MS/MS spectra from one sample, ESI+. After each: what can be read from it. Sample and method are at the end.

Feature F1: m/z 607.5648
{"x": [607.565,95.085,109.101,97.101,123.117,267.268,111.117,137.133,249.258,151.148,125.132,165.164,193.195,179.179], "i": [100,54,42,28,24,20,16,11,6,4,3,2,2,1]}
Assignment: Composition C39H75O4+; not identified further. Likely class: Glycerolipids. Estimated probability 1.00. Elutes at 1497 s.
Assigned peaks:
- 95.085: C7H11+
- 97.101: C7H13+
- 109.101: C8H13+
- 111.117: C8H15+
- 123.117: C9H15+
- 125.132: C9H17+
- 137.133: C10H17+
- 151.148: C11H19+
- 165.164: C12H21+
- 249.258: C18H33+
- 267.268: C18H35O+
- 607.565: precursor

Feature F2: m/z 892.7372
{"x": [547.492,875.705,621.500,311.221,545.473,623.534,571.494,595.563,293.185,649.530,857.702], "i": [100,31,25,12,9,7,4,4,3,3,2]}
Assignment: Ion formula probably C57H98NO6+. Elutes at 1582 s.
Assigned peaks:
- 311.221: C18H31O4+
- 545.473: C39H61O+
- 547.492: C32H67O6+

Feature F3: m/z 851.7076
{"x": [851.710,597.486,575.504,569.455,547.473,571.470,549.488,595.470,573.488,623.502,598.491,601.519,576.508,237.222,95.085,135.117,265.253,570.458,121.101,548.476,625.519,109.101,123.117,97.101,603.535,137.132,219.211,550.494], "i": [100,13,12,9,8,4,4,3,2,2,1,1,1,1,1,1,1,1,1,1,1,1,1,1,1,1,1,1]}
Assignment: Ion C53H96NaO6+, likely [M+Na]+ of C53H96O6; structure open. Likely class: Glycerolipids. Estimated probability 0.97. Elutes at 1625 s.
Assigned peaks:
- 95.085: C7H11+
- 97.101: C7H13+
- 109.101: C8H13+
- 121.101: C9H13+
- 123.117: C9H15+
- 135.117: C10H15+
- 137.132: C10H17+
- 219.211: C16H27+
- 237.222: C16H29O+
- 265.253: C18H33O+
- 547.473: C35H63O4+
- 549.488: C35H65O4+
- 573.488: C37H65O4+
- 575.504: C37H67O4+
- 595.470: C37H64NaO4+
- 601.519: C39H69O4+
- 603.535: C39H71O4+
- 623.502: C39H68NaO4+
- 851.710: precursor

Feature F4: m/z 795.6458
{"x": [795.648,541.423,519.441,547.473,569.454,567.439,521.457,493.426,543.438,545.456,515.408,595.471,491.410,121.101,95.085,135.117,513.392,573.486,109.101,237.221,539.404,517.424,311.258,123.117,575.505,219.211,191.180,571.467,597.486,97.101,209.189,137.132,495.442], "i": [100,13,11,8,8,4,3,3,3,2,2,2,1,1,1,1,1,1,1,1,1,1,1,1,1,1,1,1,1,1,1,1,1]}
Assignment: Ion C49H88NaO6+, likely [M+Na]+ of C49H88O6; structure open. Estimated probability 0.92. Elutes at 1568 s.
Assigned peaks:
- 95.085: C7H11+
- 97.101: C7H13+
- 109.101: C8H13+
- 121.101: C9H13+
- 123.117: C9H15+
- 135.117: C10H15+
- 137.132: C10H17+
- 191.180: C14H23+
- 209.189: C14H25O+
- 219.211: C16H27+
- 237.221: C16H29O+
- 311.258: C19H35O3+
- 491.410: C31H55O4+
- 493.426: C31H57O4+
- 495.442: C31H59O4+
- 519.441: C33H59O4+
- 521.457: C33H61O4+
- 543.438: C33H60NaO4+
- 547.473: C35H63O4+
- 567.439: C35H60NaO4+
- 575.505: C37H67O4+
- 595.471: C37H64NaO4+
- 795.648: precursor

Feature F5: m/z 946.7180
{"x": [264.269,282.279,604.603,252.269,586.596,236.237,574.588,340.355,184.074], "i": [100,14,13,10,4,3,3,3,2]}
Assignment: Ion C52H100NO13+, likely [M+H]+ of C52H99NO13; structure open. Likely class: Sphingolipids. Estimated probability 1.00. Elutes at 1379 s.
Assigned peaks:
- 252.269: C17H34N+
- 264.269: C18H34N+
- 282.279: C18H36NO+
- 604.603: C40H78NO2+

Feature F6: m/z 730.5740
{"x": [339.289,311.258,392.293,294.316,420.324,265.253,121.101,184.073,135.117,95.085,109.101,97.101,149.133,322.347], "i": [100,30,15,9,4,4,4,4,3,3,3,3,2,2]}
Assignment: Composition C41H81NO7P+; not identified further. Likely class: Glycerophospholipids. Estimated probability 1.00. Elutes at 1378 s.
Assigned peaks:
- 294.316: C20H40N+
- 311.258: C19H35O3+
- 339.289: C21H39O3+
- 392.293: C20H43NO4P+
- 420.324: C22H47NO4P+

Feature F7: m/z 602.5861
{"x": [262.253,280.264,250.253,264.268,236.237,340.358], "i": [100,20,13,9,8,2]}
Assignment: Composition C40H76NO2+; not identified further. Likely class: Fatty Acyls. Estimated probability 1.00. Elutes at 1415 s.
Assigned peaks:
- 236.237: C16H30N+
- 250.253: C17H32N+
- 262.253: C18H32N+
- 264.268: C18H34N+
- 280.264: C18H34NO+

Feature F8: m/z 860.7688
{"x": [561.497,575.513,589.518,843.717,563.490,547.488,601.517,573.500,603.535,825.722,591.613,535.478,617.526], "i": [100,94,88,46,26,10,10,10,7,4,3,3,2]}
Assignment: Composition C54H102NO6+; not identified further. Likely class: Glycerolipids. Estimated probability 0.97. Elutes at 1635 s.
Assigned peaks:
- 563.490: C35H65NO4+•
- 589.518: C38H69O4+
- 601.517: C39H69O4+
- 603.535: C39H71O4+

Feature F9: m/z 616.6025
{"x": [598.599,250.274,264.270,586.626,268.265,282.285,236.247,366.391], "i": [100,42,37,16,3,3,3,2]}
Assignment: Level 3: Cer 18:1;O2/23:1 | C41H79NO3 | [M+H-H2O]+. Elutes at 1433 s.
Assigned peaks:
- 264.270: C18H34N+

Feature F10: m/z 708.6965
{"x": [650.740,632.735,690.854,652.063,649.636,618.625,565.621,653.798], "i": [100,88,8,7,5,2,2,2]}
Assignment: No confident match or formula. Elutes at 1512 s.

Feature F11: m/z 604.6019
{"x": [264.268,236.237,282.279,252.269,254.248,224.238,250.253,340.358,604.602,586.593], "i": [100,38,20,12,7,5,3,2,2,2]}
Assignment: ceramide; Cer 40:1;O2; C40H79NO3; [M+H-H2O]+. Only the total of carbons and double bonds is known. Elutes at 1470 s.
Assigned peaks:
- 224.238: C15H30N+
- 236.237: C16H30N+
- 252.269: C17H34N+
- 254.248: C16H32NO+
- 264.268: C18H34N+
- 282.279: C18H36NO+
- 604.602: precursor

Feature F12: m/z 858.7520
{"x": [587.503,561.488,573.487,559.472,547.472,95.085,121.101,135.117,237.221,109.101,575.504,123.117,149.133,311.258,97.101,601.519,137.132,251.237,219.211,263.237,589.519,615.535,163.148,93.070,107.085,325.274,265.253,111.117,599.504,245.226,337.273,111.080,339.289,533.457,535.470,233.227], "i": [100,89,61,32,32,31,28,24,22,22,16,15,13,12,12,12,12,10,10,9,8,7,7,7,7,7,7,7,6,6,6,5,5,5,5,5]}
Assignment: [M+NH4]+ of TG 51:4, C54H96O6 (rule-based lipid annotation). Only the total of carbons and double bonds is known. Elutes at 1612 s.
Assigned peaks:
- 93.070: C7H9+
- 95.085: C7H11+
- 97.101: C7H13+
- 107.085: C8H11+
- 109.101: C8H13+
- 111.080: C7H11O+
- 111.117: C8H15+
- 121.101: C9H13+
- 123.117: C9H15+
- 135.117: C10H15+
- 137.132: C10H17+
- 149.133: C11H17+
- 163.148: C12H19+
- 219.211: C16H27+
- 233.227: C17H29+
- 237.221: C16H29O+
- 245.226: C18H29+
- 251.237: C17H31O+
- 263.237: C18H31O+
- 265.253: C18H33O+
- 311.258: C19H35O3+
- 325.274: C20H37O3+
- 337.273: C21H37O3+
- 339.289: C21H39O3+
- 533.457: C34H61O4+
- 547.472: C35H63O4+
- 559.472: C36H63O4+
- 561.488: C36H65O4+
- 573.487: C37H65O4+
- 575.504: C37H67O4+
- 587.503: C38H67O4+
- 589.519: C38H69O4+
- 599.504: C39H67O4+
- 601.519: C39H69O4+
- 615.535: C40H71O4+

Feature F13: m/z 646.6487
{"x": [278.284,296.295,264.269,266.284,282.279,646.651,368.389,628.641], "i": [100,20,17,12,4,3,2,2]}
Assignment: Composition C43H84NO2+; not identified further. Likely class: Sphingolipids. Estimated probability 0.99. Elutes at 1527 s.
Assigned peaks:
- 264.269: C18H34N+
- 266.284: C18H36N+
- 278.284: C19H36N+
- 296.295: C19H38NO+
- 646.651: precursor

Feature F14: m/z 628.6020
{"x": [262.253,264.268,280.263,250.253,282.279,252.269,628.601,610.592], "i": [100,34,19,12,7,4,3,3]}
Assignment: [M+H-H2O]+ of Cer 42:3;O2, C42H79NO3 (rule-based lipid annotation). Sum composition; the individual chains are not resolved. Elutes at 1412 s.
Assigned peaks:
- 250.253: C17H32N+
- 262.253: C18H32N+
- 264.268: C18H34N+
- 280.263: C18H34NO+
- 282.279: C18H36NO+
- 628.601: precursor

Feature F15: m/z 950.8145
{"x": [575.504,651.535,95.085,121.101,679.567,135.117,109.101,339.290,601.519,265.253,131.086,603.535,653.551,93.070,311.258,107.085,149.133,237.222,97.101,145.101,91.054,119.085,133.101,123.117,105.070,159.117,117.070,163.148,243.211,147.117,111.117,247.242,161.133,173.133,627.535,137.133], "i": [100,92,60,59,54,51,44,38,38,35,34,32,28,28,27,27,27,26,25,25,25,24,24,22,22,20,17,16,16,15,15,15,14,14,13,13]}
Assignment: triacylglycerol; TG 58:7; C61H104O6; [M+NH4]+. Only the total of carbons and double bonds is known. Elutes at 1643 s.
Assigned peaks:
- 91.054: C7H7+
- 93.070: C7H9+
- 95.085: C7H11+
- 97.101: C7H13+
- 105.070: C8H9+
- 107.085: C8H11+
- 109.101: C8H13+
- 111.117: C8H15+
- 117.070: C9H9+
- 119.085: C9H11+
- 121.101: C9H13+
- 123.117: C9H15+
- 131.086: C10H11+
- 133.101: C10H13+
- 135.117: C10H15+
- 137.133: C10H17+
- 145.101: C11H13+
- 147.117: C11H15+
- 149.133: C11H17+
- 159.117: C12H15+
- 161.133: C12H17+
- 163.148: C12H19+
- 173.133: C13H17+
- 237.222: C16H29O+
- 243.211: C18H27+
- 247.242: C18H31+
- 265.253: C18H33O+
- 311.258: C19H35O3+
- 339.290: C21H39O3+
- 575.504: C37H67O4+
- 601.519: C39H69O4+
- 603.535: C39H71O4+
- 627.535: C41H71O4+
- 651.535: C43H71O4+
- 653.551: C43H73O4+
- 679.567: C45H75O4+

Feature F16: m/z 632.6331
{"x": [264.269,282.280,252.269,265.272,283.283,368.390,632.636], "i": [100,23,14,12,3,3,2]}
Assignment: Composition C42H82NO2+; not identified further. Likely class: Sphingolipids. Estimated probability 1.00. Elutes at 1508 s.
Assigned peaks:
- 252.269: C17H34N+
- 264.269: C18H34N+
- 282.280: C18H36NO+
- 632.636: precursor

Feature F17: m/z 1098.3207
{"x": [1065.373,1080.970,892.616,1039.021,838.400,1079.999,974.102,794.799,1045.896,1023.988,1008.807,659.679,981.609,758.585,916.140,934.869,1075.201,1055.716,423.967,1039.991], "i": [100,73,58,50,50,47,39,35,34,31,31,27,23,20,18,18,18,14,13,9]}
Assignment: No confident match or formula. Elutes at 1504 s.

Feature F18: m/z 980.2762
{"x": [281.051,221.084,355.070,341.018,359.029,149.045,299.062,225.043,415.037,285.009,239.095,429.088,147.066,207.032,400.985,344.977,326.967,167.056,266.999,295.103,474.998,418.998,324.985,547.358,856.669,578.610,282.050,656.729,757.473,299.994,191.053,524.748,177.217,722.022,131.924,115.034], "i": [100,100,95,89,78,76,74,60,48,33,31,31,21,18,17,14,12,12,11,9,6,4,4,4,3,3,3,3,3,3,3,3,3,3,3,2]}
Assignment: Unknown. Elutes at 1477 s.

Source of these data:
Organism or sample type: Homo sapiens
MS platform: LTQ Orbitrap Velos
Treatment: Zika virus infection
Method: positive ion mode lipidomics, LC-MS/MS
Strain: Huh7 cell line
Material: cultured cells (lipid extract)
Time: 48 h post infection
Project: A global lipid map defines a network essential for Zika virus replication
Keywords: lipidomics, Zika virus
Repository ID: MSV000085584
